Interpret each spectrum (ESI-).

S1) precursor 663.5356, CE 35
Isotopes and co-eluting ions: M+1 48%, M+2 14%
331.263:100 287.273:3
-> Composition C44H71O4-; not identified further. Estimated probability 0.92. tR 2.8 min.
Peak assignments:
  m/z 331.263 C22H35O2-

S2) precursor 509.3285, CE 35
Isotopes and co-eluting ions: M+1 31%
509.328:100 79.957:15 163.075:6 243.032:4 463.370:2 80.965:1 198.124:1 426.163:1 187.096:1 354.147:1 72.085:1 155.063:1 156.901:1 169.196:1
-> C29H49O5S-; most likely C29H50O5S as [M-H]-. No structure assigned. Class: Prenol lipids. Estimated probability 0.95. tR 3.0 min.
Peak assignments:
  m/z 509.328 C29H49O5S- precursor
  m/z 243.032 C10H11O5S-
  m/z 187.096 C9H15O4-
  m/z 169.196 C12H25-
  m/z 163.075 C10H11O2-
  m/z 80.965 HO3S-
Ranked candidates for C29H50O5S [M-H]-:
  Cc1c(C)c2c(c(C)c1OS(=O)(=O)O)CCC(C)(CCCC(C)CCCC(C)CCCC(C)C)O2 (in silico): 0.18
  CCCC(CS(=O)(=O)O)Oc1c(C)c(C)c2c(c1C)CCC(C)(CCCC(C)CCCC(C)C)O2: 0.05
  other: 0.77

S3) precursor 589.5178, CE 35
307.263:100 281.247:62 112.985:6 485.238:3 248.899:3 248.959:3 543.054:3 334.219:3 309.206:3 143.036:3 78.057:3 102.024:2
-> Composition C38H69O4-; not identified further. Class: Fatty Acyls. Estimated probability 0.99. tR 3.0 min.
Peak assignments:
  m/z 307.263 C20H35O2-
  m/z 281.247 C18H33O2-

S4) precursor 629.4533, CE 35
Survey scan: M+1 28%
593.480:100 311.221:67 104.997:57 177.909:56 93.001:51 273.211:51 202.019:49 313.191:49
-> C36H66ClO6-; most likely C36H66O6 as [M+Cl]-. No structure assigned. Class: Fatty Acyls. Another ion of the same compound would help confirm this. Estimated probability 0.92. tR 3.4 min.
Peak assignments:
  m/z 593.480 C36H65O6- (loss of HCl)
  m/z 313.191 C18H30ClO2-
  m/z 311.221 C18H31O4-

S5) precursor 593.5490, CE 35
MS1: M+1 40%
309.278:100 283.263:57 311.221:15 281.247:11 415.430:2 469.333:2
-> Composition C38H73O4-; not identified further. Class: Fatty Acyls. Estimated probability 0.93. tR 3.4 min.
Peak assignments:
  m/z 311.221 C18H31O4-
  m/z 309.278 C20H37O2-
  m/z 283.263 C18H35O2-
  m/z 281.247 C18H33O2-

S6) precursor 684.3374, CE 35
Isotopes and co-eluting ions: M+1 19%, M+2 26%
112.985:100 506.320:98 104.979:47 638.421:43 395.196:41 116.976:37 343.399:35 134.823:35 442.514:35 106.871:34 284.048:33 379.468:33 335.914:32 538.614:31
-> Unknown. tR 5.1 min.

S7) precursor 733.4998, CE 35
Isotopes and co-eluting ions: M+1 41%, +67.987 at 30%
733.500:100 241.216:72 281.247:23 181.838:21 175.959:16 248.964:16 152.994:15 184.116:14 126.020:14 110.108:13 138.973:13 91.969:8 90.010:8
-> phosphatidylglycerol (or its isomer BMP); PG 15:0_18:1; C39H75O10P; [M-H]-. tR 5.3 min.
Peak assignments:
  m/z 733.500 C39H74O10P- precursor
  m/z 281.247 C18H33O2-
  m/z 241.216 C15H29O2-
  m/z 152.994 C3H6O5P-

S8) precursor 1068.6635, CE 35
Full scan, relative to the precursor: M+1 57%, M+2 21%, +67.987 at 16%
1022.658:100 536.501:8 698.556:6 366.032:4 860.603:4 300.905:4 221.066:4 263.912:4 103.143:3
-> Composition C53H98NO20-; not identified further. Class: Sphingolipids. Estimated probability 0.99. tR 6.1 min.
Peak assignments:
  m/z 1022.658 C52H96NO18- (loss of CH2O2)
  m/z 860.603 C46H86NO13-
  m/z 698.556 C40H76NO8-
  m/z 366.032 C11H12NO13-

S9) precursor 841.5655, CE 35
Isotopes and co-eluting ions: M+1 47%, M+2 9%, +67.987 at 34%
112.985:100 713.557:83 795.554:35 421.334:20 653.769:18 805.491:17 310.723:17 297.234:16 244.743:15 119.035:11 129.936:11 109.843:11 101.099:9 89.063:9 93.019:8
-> Composition C43H83N2NaO10P-; not identified further. Another ion of the same compound would help confirm this. Estimated probability 0.95. tR 6.6 min.
Peak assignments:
  m/z 112.985 C2H2NaO4-
  m/z 93.019 C2H5O4-

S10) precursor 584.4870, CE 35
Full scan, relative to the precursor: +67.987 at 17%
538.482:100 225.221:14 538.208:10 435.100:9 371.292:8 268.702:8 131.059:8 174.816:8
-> Composition C34H66NO6-; not identified further. Estimated probability 0.94. tR 6.8 min.
Peak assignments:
  m/z 538.482 C33H64NO4- (loss of CH2O2)
  m/z 225.221 C15H29O-

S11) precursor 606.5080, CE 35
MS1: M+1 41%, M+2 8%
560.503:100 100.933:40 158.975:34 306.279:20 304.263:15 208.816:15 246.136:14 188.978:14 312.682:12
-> Composition C37H68NO5-; not identified further. Estimated probability 0.99. tR 7.1 min.
Peak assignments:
  m/z 560.503 C36H66NO3- (loss of CH2O2)
  m/z 306.279 C20H36NO-
  m/z 304.263 C20H34NO-
  m/z 246.136 C11H20NO5-

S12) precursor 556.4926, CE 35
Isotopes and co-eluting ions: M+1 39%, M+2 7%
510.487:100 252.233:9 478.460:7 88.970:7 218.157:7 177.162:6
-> Composition C33H66NO5-; not identified further. Class: Sphingolipids. Estimated probability 0.96. tR 7.1 min.
Peak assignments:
  m/z 510.487 C32H64NO3- (loss of CH2O2)
  m/z 478.460 C31H60NO2- (loss of C2H6O3)
  m/z 252.233 C16H30NO-

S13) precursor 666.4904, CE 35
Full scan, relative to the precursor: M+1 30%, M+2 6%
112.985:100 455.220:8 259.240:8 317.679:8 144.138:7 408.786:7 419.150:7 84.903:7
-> Composition C36H69NNaO8-; not identified further. Another ion of the same compound would help confirm this. Estimated probability 0.98. tR 7.3 min.
Peak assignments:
  m/z 144.138 C8H18NO-
  m/z 112.985 C2H2NaO4-

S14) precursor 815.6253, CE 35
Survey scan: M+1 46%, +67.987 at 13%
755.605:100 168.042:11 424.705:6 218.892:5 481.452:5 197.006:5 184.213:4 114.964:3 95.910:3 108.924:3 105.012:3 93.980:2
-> Fragments are those of a sphingomyelin. Mass fits SM 39:2;O2, C44H87N2O6P, as [M+HCOO]-. tR 8.0 min.
Peak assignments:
  m/z 755.605 C43H84N2O6P- (loss of C2H4O2)
  m/z 168.042 C4H11NO4P-

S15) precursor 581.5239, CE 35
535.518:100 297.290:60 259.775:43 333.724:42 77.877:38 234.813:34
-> Composition C35H69N2O4-; not identified further. Estimated probability 0.98. tR 8.1 min.
Peak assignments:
  m/z 535.518 C34H67N2O2- (loss of CH2O2)
  m/z 297.290 C18H37N2O-

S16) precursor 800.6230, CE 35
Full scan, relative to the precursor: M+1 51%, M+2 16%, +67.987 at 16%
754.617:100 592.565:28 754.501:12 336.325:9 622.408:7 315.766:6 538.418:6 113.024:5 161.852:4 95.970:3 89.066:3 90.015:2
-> Composition C45H86NO10-; not identified further. Class: Sphingolipids. Estimated probability 1.00. tR 8.6 min.
Peak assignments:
  m/z 754.617 C44H84NO8- (loss of CH2O2)
  m/z 592.565 C38H74NO3-
  m/z 336.325 C22H42NO-
  m/z 113.024 C5H5O3-

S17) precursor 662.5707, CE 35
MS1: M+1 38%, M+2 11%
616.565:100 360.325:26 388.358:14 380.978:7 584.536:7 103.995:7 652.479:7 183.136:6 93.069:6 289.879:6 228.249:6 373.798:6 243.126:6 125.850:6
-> Composition C41H76NO5-; not identified further. Class: Sphingolipids. Estimated probability 0.97. tR 8.7 min.
Peak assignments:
  m/z 616.565 C40H74NO3- (loss of CH2O2)
  m/z 584.536 C39H70NO2- (loss of C2H6O3)
  m/z 388.358 C26H46NO-
  m/z 360.325 C24H42NO-

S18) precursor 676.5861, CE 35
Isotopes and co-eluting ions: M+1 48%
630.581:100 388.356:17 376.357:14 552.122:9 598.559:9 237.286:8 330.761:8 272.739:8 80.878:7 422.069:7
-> Composition C42H78NO5-; not identified further. Class: Sphingolipids. Estimated probability 1.00. tR 9.0 min.
Peak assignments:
  m/z 630.581 C41H76NO3- (loss of CH2O2)
  m/z 598.559 C40H72NO2- (loss of C2H6O3)
  m/z 388.356 C26H46NO-
  m/z 376.357 C25H46NO-

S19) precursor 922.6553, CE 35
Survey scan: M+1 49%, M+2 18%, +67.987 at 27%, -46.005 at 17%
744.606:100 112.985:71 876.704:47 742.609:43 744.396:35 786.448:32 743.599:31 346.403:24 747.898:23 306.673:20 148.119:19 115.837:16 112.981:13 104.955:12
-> Composition C50H93NNaO12-; not identified further. Another ion of the same compound would help confirm this. Estimated probability 0.97. tR 9.2 min.
Peak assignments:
  m/z 112.985 C2H2NaO4-

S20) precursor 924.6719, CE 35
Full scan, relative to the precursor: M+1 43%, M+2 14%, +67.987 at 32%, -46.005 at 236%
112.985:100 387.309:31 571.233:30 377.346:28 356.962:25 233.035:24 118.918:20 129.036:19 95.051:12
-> Composition C50H95NNaO12-; not identified further. Another ion of the same compound would help confirm this. Estimated probability 0.98. tR 9.9 min.
Peak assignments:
  m/z 387.309 C22H43O5-
  m/z 129.036 C9H5O-
  m/z 112.985 C2H2NaO4-
  m/z 95.051 C6H7O-

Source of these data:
Sample origin: Homo sapiens
Acquired on: Obitrap ID-X Tribrid
Method: HILIC, negative ESI, metabolomics
Time: 2-10 days (fresh, pre-placement)
Material: tibial bone
Clinical group: deceased body donor
Decomposition stage: Fresh
Data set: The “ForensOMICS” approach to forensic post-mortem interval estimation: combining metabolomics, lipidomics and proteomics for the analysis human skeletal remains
